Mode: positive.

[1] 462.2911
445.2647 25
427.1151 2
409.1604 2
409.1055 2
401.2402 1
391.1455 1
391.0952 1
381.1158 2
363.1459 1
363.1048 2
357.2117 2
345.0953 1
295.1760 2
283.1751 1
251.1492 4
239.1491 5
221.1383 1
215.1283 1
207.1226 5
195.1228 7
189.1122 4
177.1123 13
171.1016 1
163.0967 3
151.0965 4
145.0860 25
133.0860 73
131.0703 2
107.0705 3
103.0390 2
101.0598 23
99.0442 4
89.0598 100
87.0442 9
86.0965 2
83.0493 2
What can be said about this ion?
C19H44NO11+; most likely C19H40O11 as [M+NH4]+. No structure assigned. It comes off at 214 s.
Peaks:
m/z 445.2647 C19H41O11+
m/z 239.1491 C10H23O6+
m/z 207.1226 C9H19O5+
m/z 195.1228 C8H19O5+
m/z 177.1123 C8H17O4+
m/z 151.0965 C6H15O4+
m/z 145.0860 C7H13O3+
m/z 133.0860 C6H13O3+
m/z 101.0598 C5H9O2+
m/z 89.0598 C4H9O2+
m/z 87.0442 C4H7O2+

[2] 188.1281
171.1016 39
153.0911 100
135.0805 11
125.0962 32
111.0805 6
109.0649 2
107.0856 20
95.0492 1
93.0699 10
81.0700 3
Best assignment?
Level 3: related to the [M+NH4]+ ion of gamma-Octanolactone, CCCCC1CCC(=O)O1, with +CO (+27.9949 Da). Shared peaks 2, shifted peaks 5. Ion C9H18NO3+, neutral C9H14O3. Treat the relationship as a lead only. It comes off at 217 s.
Peaks:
m/z 171.1016 C9H15O3+
m/z 153.0911 C9H13O2+
m/z 135.0805 C9H11O+
m/z 125.0962 C8H13O+
m/z 111.0805 C7H11O+
m/z 109.0649 C7H9O+
m/z 107.0856 C8H11+
m/z 95.0492 C6H7O+
m/z 81.0700 C6H9+

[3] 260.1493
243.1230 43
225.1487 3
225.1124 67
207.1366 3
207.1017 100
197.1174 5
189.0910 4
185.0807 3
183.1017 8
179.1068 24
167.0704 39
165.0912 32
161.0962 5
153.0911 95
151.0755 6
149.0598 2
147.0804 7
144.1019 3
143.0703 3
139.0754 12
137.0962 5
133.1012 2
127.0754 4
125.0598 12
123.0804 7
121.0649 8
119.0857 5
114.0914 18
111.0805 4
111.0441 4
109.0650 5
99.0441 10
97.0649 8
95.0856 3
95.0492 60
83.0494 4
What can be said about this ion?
Ion formula C12H22NO5+; adduct and structure open. It comes off at 216 s.
Peaks:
m/z 243.1230 C12H19O5+
m/z 225.1124 C12H17O4+
m/z 207.1017 C12H15O3+
m/z 197.1174 C11H17O3+
m/z 189.0910 C12H13O2+
m/z 183.1017 C10H15O3+
m/z 179.1068 C11H15O2+
m/z 167.0704 C9H11O3+
m/z 165.0912 C10H13O2+
m/z 161.0962 C11H13O+
m/z 153.0911 C9H13O2+
m/z 151.0755 C9H11O2+
m/z 147.0804 C10H11O+
m/z 139.0754 C8H11O2+
m/z 137.0962 C9H13O+
m/z 125.0598 C7H9O2+
m/z 121.0649 C8H9O+
m/z 119.0857 C9H11+
m/z 111.0441 C6H7O2+
m/z 109.0650 C7H9O+
m/z 99.0441 C5H7O2+
m/z 97.0649 C6H9O+
m/z 95.0492 C6H7O+
m/z 83.0494 C5H7O+

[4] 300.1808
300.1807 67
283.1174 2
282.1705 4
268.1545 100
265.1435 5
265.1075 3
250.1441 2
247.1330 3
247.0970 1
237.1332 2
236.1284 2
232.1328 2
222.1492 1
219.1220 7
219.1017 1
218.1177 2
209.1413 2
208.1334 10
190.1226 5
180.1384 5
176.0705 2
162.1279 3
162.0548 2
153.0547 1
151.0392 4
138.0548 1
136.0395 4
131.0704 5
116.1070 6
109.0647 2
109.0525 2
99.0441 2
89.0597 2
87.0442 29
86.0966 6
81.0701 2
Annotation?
Ion formula C15H26NO5+; adduct and structure open. It comes off at 222 s.
Peaks:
m/z 300.1807 precursor
m/z 282.1705 C15H24NO4+
m/z 268.1545 C14H22NO4+
m/z 265.1435 C15H21O4+
m/z 219.1220 C10H19O5+
m/z 208.1334 C12H18NO2+
m/z 190.1226 C12H16NO+
m/z 180.1384 C11H18NO+
m/z 151.0392 C8H7O3+
m/z 136.0395 C7H6NO2+
m/z 131.0704 C6H11O3+
m/z 116.1070 C6H14NO+
m/z 87.0442 C4H7O2+
m/z 86.0966 C5H12N+

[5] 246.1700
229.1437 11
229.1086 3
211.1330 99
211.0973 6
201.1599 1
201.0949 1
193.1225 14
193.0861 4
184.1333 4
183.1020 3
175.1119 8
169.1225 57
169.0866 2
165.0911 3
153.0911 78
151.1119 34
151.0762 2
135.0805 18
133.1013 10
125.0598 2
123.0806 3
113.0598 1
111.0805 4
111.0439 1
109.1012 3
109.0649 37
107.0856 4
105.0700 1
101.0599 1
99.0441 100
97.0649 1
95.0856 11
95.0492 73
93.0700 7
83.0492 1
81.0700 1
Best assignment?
Ion formula C12H24NO4+; adduct and structure open. It comes off at 219 s.
Peaks:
m/z 229.1437 C12H21O4+
m/z 211.1330 C12H19O3+
m/z 193.1225 C12H17O2+
m/z 184.1333 C10H18NO2+
m/z 175.1119 C12H15O+
m/z 169.1225 C10H17O2+
m/z 153.0911 C9H13O2+
m/z 151.1119 C10H15O+
m/z 135.0805 C9H11O+
m/z 133.1013 C10H13+
m/z 109.0649 C7H9O+
m/z 99.0441 C5H7O2+
m/z 95.0856 C7H11+
m/z 95.0492 C6H7O+
m/z 93.0700 C7H9+

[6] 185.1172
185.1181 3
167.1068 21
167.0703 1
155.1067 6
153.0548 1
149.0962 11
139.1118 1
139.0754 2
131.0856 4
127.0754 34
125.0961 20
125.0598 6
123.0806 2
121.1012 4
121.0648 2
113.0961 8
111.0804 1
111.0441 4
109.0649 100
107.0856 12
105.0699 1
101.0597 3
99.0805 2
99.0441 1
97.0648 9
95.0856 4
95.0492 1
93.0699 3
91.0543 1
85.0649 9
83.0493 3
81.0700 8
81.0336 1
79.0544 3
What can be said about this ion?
C10H17O3+; most likely C10H16O3 as [M+H]+. No structure assigned. It comes off at 226 s.
Candidates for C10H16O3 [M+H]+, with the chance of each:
3-isopropenyl-6-oxoheptanoic acid, C=C(C)C(CCC(C)=O)CC(=O)O, p=14%
something else, p=86%
Peaks:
m/z 185.1181 precursor
m/z 167.1068 C10H15O2+
m/z 155.1067 C9H15O2+
m/z 149.0962 C10H13O+
m/z 127.0754 C7H11O2+
m/z 125.0961 C8H13O+
m/z 125.0598 C7H9O2+
m/z 113.0961 C7H13O+
m/z 111.0441 C6H7O2+
m/z 109.0649 C7H9O+
m/z 107.0856 C8H11+
m/z 97.0648 C6H9O+
m/z 85.0649 C5H9O+
m/z 81.0700 C6H9+

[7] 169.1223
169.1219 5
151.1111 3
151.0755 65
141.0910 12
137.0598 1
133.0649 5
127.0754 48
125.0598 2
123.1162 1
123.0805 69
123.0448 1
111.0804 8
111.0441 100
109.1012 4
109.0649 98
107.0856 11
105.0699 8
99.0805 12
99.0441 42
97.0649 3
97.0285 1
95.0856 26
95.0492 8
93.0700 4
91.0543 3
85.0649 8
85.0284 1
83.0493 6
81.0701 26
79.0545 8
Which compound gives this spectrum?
Ion formula C10H17O2+; adduct and structure open. May be an in-source fragment of scan 5. It comes off at 219 s.
Peaks:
m/z 169.1219 precursor
m/z 141.0910 C8H13O2+
m/z 127.0754 C7H11O2+
m/z 111.0804 C7H11O+
m/z 111.0441 C6H7O2+
m/z 109.0649 C7H9O+
m/z 107.0856 C8H11+
m/z 105.0699 C8H9+
m/z 99.0805 C6H11O+
m/z 99.0441 C5H7O2+
m/z 95.0856 C7H11+
m/z 95.0492 C6H7O+
m/z 93.0700 C7H9+
m/z 85.0649 C5H9O+
m/z 83.0493 C5H7O+
m/z 81.0701 C6H9+
m/z 79.0545 C6H7+

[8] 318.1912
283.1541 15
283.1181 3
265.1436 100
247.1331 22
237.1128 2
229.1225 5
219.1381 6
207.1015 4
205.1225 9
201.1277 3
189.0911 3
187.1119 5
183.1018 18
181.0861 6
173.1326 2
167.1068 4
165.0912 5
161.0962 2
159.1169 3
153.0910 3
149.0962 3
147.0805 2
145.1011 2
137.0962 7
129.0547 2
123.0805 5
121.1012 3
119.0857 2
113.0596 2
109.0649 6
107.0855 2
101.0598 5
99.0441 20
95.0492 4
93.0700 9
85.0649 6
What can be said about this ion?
C15H28NO6+; most likely C15H24O6 as [M+NH4]+. No structure assigned. It comes off at 212 s.
Peaks:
m/z 283.1541 C15H23O5+
m/z 265.1436 C15H21O4+
m/z 247.1331 C15H19O3+
m/z 229.1225 C15H17O2+
m/z 219.1381 C14H19O2+
m/z 207.1015 C12H15O3+
m/z 205.1225 C13H17O2+
m/z 187.1119 C13H15O+
m/z 183.1018 C10H15O3+
m/z 167.1068 C10H15O2+
m/z 165.0912 C10H13O2+
m/z 137.0962 C9H13O+
m/z 109.0649 C7H9O+
m/z 101.0598 C5H9O2+
m/z 99.0441 C5H7O2+
m/z 95.0492 C6H7O+
m/z 93.0700 C7H9+
m/z 85.0649 C5H9O+

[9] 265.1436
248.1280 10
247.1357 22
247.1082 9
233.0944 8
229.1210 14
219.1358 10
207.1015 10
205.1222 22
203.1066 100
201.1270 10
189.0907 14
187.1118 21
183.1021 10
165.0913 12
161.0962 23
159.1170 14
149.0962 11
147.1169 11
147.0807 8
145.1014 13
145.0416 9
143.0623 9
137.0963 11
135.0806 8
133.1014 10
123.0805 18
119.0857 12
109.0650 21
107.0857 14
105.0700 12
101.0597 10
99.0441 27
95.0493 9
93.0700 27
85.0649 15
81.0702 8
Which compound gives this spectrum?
Ion formula C15H21O4+; adduct and structure open. It comes off at 215 s.
Peaks:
m/z 207.1015 C12H15O3+
m/z 205.1222 C13H17O2+
m/z 203.1066 C13H15O2+
m/z 201.1270 C14H17O+
m/z 189.0907 C12H13O2+
m/z 187.1118 C13H15O+
m/z 183.1021 C10H15O3+
m/z 165.0913 C10H13O2+
m/z 161.0962 C11H13O+
m/z 159.1170 C12H15+
m/z 149.0962 C10H13O+
m/z 147.1169 C11H15+
m/z 147.0807 C10H11O+
m/z 145.1014 C11H13+
m/z 137.0963 C9H13O+
m/z 135.0806 C9H11O+
m/z 133.1014 C10H13+
m/z 119.0857 C9H11+
m/z 109.0650 C7H9O+
m/z 107.0857 C8H11+
m/z 105.0700 C8H9+
m/z 101.0597 C5H9O2+
m/z 99.0441 C5H7O2+
m/z 95.0493 C6H7O+
m/z 93.0700 C7H9+
m/z 85.0649 C5H9O+
m/z 81.0702 C6H9+

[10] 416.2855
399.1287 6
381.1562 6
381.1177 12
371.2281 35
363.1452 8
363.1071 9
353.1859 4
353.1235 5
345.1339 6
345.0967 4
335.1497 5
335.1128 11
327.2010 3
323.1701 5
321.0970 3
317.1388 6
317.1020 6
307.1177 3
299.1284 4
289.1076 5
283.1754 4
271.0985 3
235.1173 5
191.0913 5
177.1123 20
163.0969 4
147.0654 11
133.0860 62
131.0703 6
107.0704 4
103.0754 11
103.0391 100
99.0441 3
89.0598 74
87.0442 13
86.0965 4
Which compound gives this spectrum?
C18H42NO9+; most likely C18H38O9 as [M+NH4]+. No structure assigned. Likely class: Organooxygen compounds. It comes off at 215 s.
Peaks:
m/z 371.2281 C16H35O9+
m/z 283.1754 C12H27O7+
m/z 191.0913 C8H15O5+
m/z 177.1123 C8H17O4+
m/z 163.0969 C7H15O4+
m/z 147.0654 C6H11O4+
m/z 133.0860 C6H13O3+
m/z 131.0703 C6H11O3+
m/z 103.0754 C5H11O2+
m/z 103.0391 C4H7O3+
m/z 89.0598 C4H9O2+
m/z 87.0442 C4H7O2+

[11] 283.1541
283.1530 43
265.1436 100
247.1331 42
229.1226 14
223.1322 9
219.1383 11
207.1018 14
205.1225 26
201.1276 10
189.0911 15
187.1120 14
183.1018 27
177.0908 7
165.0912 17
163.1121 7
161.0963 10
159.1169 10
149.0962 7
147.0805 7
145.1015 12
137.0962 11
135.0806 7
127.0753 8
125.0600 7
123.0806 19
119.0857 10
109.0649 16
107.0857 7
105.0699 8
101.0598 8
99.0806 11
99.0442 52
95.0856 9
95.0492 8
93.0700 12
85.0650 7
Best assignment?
Ion formula C15H23O5+; adduct and structure open. It comes off at 223 s.
Peaks:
m/z 283.1530 precursor
m/z 265.1436 C15H21O4+
m/z 247.1331 C15H19O3+
m/z 229.1226 C15H17O2+
m/z 223.1322 C13H19O3+
m/z 219.1383 C14H19O2+
m/z 207.1018 C12H15O3+
m/z 205.1225 C13H17O2+
m/z 201.1276 C14H17O+
m/z 189.0911 C12H13O2+
m/z 187.1120 C13H15O+
m/z 183.1018 C10H15O3+
m/z 177.0908 C11H13O2+
m/z 165.0912 C10H13O2+
m/z 163.1121 C11H15O+
m/z 161.0963 C11H13O+
m/z 159.1169 C12H15+
m/z 149.0962 C10H13O+
m/z 147.0805 C10H11O+
m/z 145.1015 C11H13+
m/z 137.0962 C9H13O+
m/z 135.0806 C9H11O+
m/z 127.0753 C7H11O2+
m/z 125.0600 C7H9O2+
m/z 119.0857 C9H11+
m/z 109.0649 C7H9O+
m/z 107.0857 C8H11+
m/z 105.0699 C8H9+
m/z 101.0598 C5H9O2+
m/z 99.0806 C6H11O+
m/z 99.0442 C5H7O2+
m/z 95.0856 C7H11+
m/z 95.0492 C6H7O+
m/z 93.0700 C7H9+
m/z 85.0650 C5H9O+

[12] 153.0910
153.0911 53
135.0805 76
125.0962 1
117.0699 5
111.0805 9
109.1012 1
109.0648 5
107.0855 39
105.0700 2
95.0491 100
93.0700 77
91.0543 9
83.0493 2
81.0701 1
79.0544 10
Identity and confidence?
Ion formula C9H13O2+; adduct and structure open. It comes off at 211 s.
Peaks:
m/z 153.0911 precursor
m/z 135.0805 C9H11O+
m/z 117.0699 C9H9+
m/z 111.0805 C7H11O+
m/z 109.0648 C7H9O+
m/z 107.0855 C8H11+
m/z 95.0491 C6H7O+
m/z 93.0700 C7H9+
m/z 91.0543 C7H7+
m/z 79.0544 C6H7+

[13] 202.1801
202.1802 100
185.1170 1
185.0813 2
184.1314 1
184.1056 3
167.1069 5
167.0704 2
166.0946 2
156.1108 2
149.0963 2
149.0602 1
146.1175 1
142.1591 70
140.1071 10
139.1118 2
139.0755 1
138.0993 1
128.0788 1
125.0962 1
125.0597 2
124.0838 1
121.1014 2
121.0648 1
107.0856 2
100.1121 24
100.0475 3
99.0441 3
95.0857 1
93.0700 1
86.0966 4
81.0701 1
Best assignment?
C11H24NO2+; most likely C11H23NO2 as [M+H]+. No structure assigned. It comes off at 212 s.
Peaks:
m/z 202.1802 precursor
m/z 142.1591 C9H20N+
m/z 140.1071 C8H14NO+
m/z 100.1121 C6H14N+
m/z 86.0966 C5H12N+

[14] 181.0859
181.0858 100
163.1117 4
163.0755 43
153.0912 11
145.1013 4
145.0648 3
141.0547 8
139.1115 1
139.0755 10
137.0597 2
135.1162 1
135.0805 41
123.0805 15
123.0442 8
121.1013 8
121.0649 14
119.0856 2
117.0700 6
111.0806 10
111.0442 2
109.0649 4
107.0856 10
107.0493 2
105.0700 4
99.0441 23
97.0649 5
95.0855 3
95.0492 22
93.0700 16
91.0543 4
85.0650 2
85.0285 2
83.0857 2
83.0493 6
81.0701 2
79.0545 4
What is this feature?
Ion formula C10H13O3+; adduct and structure open. It comes off at 219 s.
Peaks:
m/z 181.0858 precursor
m/z 163.0755 C10H11O2+
m/z 153.0912 C9H13O2+
m/z 145.0648 C10H9O+
m/z 141.0547 C7H9O3+
m/z 139.0755 C8H11O2+
m/z 135.0805 C9H11O+
m/z 123.0442 C7H7O2+
m/z 121.0649 C8H9O+
m/z 119.0856 C9H11+
m/z 117.0700 C9H9+
m/z 111.0806 C7H11O+
m/z 109.0649 C7H9O+
m/z 107.0856 C8H11+
m/z 107.0493 C7H7O+
m/z 105.0700 C8H9+
m/z 99.0441 C5H7O2+
m/z 97.0649 C6H9O+
m/z 95.0855 C7H11+
m/z 95.0492 C6H7O+
m/z 93.0700 C7H9+
m/z 91.0543 C7H7+
m/z 85.0650 C5H9O+
m/z 85.0285 C4H5O2+
m/z 83.0857 C6H11+
m/z 83.0493 C5H7O+
m/z 81.0701 C6H9+
m/z 79.0545 C6H7+

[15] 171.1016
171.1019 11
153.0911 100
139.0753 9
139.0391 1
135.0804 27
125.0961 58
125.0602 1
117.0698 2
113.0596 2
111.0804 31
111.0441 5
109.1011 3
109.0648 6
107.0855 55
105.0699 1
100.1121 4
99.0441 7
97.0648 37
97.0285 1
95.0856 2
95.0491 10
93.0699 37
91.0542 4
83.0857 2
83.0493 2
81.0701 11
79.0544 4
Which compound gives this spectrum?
Ion formula C9H15O3+; adduct and structure open. It comes off at 218 s.
Peaks:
m/z 171.1019 precursor
m/z 153.0911 C9H13O2+
m/z 139.0753 C8H11O2+
m/z 135.0804 C9H11O+
m/z 125.0961 C8H13O+
m/z 111.0804 C7H11O+
m/z 111.0441 C6H7O2+
m/z 109.0648 C7H9O+
m/z 107.0855 C8H11+
m/z 99.0441 C5H7O2+
m/z 97.0648 C6H9O+
m/z 95.0491 C6H7O+
m/z 93.0699 C7H9+
m/z 81.0701 C6H9+
m/z 79.0544 C6H7+

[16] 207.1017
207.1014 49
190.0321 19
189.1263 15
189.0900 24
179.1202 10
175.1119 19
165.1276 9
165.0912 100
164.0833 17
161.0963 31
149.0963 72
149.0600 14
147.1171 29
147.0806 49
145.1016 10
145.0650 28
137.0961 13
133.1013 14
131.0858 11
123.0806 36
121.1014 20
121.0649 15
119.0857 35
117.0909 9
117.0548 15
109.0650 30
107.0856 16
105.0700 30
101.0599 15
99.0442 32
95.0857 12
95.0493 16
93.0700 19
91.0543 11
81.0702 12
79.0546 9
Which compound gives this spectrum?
Ion formula C12H15O3+; adduct and structure open. It comes off at 223 s.
Peaks:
m/z 207.1014 precursor
m/z 165.0912 C10H13O2+
m/z 164.0833 C10H12O2+•
m/z 161.0963 C11H13O+
m/z 149.0963 C10H13O+
m/z 149.0600 C9H9O2+
m/z 147.0806 C10H11O+
m/z 145.1016 C11H13+
m/z 145.0650 C10H9O+
m/z 137.0961 C9H13O+
m/z 133.1013 C10H13+
m/z 131.0858 C10H11+
m/z 121.0649 C8H9O+
m/z 119.0857 C9H11+
m/z 117.0548 C5H9O3+
m/z 109.0650 C7H9O+
m/z 107.0856 C8H11+
m/z 105.0700 C8H9+
m/z 101.0599 C5H9O2+
m/z 99.0442 C5H7O2+
m/z 95.0857 C7H11+
m/z 95.0493 C6H7O+
m/z 93.0700 C7H9+
m/z 91.0543 C7H7+
m/z 81.0702 C6H9+
m/z 79.0546 C6H7+

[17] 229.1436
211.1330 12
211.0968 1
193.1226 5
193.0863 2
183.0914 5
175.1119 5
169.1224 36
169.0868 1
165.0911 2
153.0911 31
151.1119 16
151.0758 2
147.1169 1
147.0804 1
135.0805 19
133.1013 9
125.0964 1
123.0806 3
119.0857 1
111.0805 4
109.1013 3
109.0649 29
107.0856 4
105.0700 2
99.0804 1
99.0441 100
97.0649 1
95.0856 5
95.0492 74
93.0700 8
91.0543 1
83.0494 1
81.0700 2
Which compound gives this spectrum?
C12H21O4+; most likely C12H20O4 as [M+H]+. No structure assigned. It comes off at 214 s.
Peaks:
m/z 211.1330 C12H19O3+
m/z 193.1226 C12H17O2+
m/z 175.1119 C12H15O+
m/z 169.1224 C10H17O2+
m/z 153.0911 C9H13O2+
m/z 151.1119 C10H15O+
m/z 135.0805 C9H11O+
m/z 133.1013 C10H13+
m/z 111.0805 C7H11O+
m/z 109.0649 C7H9O+
m/z 107.0856 C8H11+
m/z 99.0441 C5H7O2+
m/z 95.0856 C7H11+
m/z 95.0492 C6H7O+
m/z 93.0700 C7H9+

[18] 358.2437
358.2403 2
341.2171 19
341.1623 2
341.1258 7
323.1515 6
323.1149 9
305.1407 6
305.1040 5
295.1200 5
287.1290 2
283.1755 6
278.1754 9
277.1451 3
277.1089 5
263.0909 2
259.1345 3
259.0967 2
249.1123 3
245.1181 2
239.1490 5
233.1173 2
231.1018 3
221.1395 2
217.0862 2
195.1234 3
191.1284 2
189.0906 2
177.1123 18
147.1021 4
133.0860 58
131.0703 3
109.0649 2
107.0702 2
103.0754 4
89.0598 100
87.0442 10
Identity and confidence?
C15H36NO8+; most likely C15H32O8 as [M+NH4]+. No structure assigned. Likely class: Organooxygen compounds. It comes off at 226 s.
Candidates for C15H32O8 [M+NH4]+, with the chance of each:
COCCOCCOCCOCCOCCOCCOCCO, p=30%
OCCCOCCOCCOCCOCCOCCOCCO, p=19%
CC(O)COCCOCCOCCOCCOCCOCCO, p=17%
CC(CO)OCCOCCOCCOCCOCCOCCO (in silico), p=3%
something else, p=31%
Peaks:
m/z 358.2403 precursor
m/z 341.2171 C15H33O8+
m/z 283.1755 C12H27O7+
m/z 239.1490 C10H23O6+
m/z 177.1123 C8H17O4+
m/z 147.1021 C7H15O3+
m/z 133.0860 C6H13O3+
m/z 89.0598 C4H9O2+
m/z 87.0442 C4H7O2+

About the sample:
Source given for the study: environmental samples
Mass spectrometer: Q Exactive
Study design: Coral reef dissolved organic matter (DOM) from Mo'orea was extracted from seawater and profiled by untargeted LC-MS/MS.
Method: Q Exactive LC-MS/MS, PPL extract
Setting: coral reef, Mo'orea
Material: seawater DOM (PPL extract)
Title: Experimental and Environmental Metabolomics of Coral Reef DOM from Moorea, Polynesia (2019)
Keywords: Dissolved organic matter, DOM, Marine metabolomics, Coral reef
